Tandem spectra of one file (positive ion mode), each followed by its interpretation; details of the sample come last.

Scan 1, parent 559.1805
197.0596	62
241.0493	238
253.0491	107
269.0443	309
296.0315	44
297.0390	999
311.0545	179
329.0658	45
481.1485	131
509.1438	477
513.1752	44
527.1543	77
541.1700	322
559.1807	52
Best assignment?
Peaks explained: 509.1438 C27H25O10+, 297.0390 C16H9O6+. The ion is C28H31O12+. (p = 0.99). Collision energy 27.5.

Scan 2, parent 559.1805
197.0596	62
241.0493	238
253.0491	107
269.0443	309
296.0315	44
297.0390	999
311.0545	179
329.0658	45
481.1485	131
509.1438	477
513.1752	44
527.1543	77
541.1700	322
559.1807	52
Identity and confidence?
Fragments: 541.1700 C28H29O11+, 509.1438 C27H25O10+, 311.0545 C17H11O6+, 297.0390 C16H9O6+, 269.0443 C15H9O5+, 241.0493 C14H9O4+. The ion is C28H31O12+. (p = 0.99). Collision energy 27.5.

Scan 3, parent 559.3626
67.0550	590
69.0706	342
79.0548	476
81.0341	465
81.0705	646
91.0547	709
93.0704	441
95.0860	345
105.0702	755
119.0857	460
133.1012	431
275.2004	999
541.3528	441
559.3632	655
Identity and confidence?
Assigned ions: 275.2004 C18H27O2+, 105.0702 C8H9+, 91.0547 C7H7+. Ion formula probably C33H51O7+. (p = 0.81). Collision energy 27.5.

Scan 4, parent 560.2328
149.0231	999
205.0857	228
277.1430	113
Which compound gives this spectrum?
Likely formula C25H34O13 ([M+NH4]+, ion C25H38NO13+). (p = 0.98). Collision energy 27.5.

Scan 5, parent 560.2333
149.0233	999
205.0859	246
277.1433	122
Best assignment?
Peaks explained: 277.1433 C16H21O4+, 205.0859 C12H13O3+, 149.0233 C8H5O3+. Likely formula C25H34O13 ([M+NH4]+, ion C25H38NO13+). (p = 0.98). Collision energy 27.5.

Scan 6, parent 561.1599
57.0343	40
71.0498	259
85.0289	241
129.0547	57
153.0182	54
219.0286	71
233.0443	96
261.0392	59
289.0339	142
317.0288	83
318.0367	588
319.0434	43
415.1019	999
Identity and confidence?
Main product ions: 415.1019 C21H19O9+, 71.0498 C4H7O+. Likely formula C27H28O13 ([M+H]+, ion C27H29O13+). Likely class: Flavonoids. (p = 0.91). Collision energy 27.5.

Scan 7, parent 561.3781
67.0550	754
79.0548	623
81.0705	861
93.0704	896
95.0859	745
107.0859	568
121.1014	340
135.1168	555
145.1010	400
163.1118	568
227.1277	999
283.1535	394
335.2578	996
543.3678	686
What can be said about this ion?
Peaks explained: 335.2578 C21H35O3+, 227.1277 C12H19O4+, 95.0859 C7H11+, 93.0704 C7H9+, 81.0705 C6H9+, 67.0550 C5H7+. The ion is C33H53O7+. (p = 0.96). Collision energy 27.5.

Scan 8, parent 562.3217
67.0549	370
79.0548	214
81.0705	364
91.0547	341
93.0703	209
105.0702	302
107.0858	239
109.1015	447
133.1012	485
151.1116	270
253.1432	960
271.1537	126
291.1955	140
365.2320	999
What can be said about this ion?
Peaks explained: 365.2320 C21H33O5+, 253.1432 C14H21O4+, 133.1012 C10H13+. Likely formula C27H44O11 ([M+NH4]+, ion C27H48NO11+). (p = 0.99). Collision energy 27.5.

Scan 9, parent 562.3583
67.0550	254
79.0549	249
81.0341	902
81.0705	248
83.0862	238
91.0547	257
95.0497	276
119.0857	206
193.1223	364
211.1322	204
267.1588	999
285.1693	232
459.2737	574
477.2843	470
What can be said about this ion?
Fragment formulas: 459.2737 C27H39O6+, 267.1588 C15H23O4+, 81.0341 C5H5O+. Likely formula C28H48O10 ([M+NH4]+, ion C28H52NO10+). (p = 0.98). Collision energy 27.5.

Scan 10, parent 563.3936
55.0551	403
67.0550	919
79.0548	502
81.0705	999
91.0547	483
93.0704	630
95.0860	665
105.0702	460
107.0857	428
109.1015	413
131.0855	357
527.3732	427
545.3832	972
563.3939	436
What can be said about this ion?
Main product ions: 545.3832 C33H53O6+, 95.0860 C7H11+, 93.0704 C7H9+, 81.0705 C6H9+, 79.0548 C6H7+, 67.0550 C5H7+. The ion is C33H55O7+. (p = 0.96). Collision energy 27.5.

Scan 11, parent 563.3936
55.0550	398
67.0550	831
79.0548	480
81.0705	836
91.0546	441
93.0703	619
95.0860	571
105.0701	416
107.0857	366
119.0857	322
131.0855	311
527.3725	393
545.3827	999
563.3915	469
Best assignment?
Assigned ions: 545.3827 C33H53O6+, 81.0705 C6H9+, 67.0550 C5H7+. The ion is C33H55O7+. (p = 0.96). Collision energy 27.5.

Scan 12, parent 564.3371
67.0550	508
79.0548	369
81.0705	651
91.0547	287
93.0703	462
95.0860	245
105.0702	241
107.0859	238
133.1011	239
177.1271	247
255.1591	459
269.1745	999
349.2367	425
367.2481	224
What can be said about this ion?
Main product ions: 269.1745 C15H25O4+, 81.0705 C6H9+. Likely formula C27H46O11 ([M+NH4]+, ion C27H50NO11+). (p = 0.95). Collision energy 27.5.
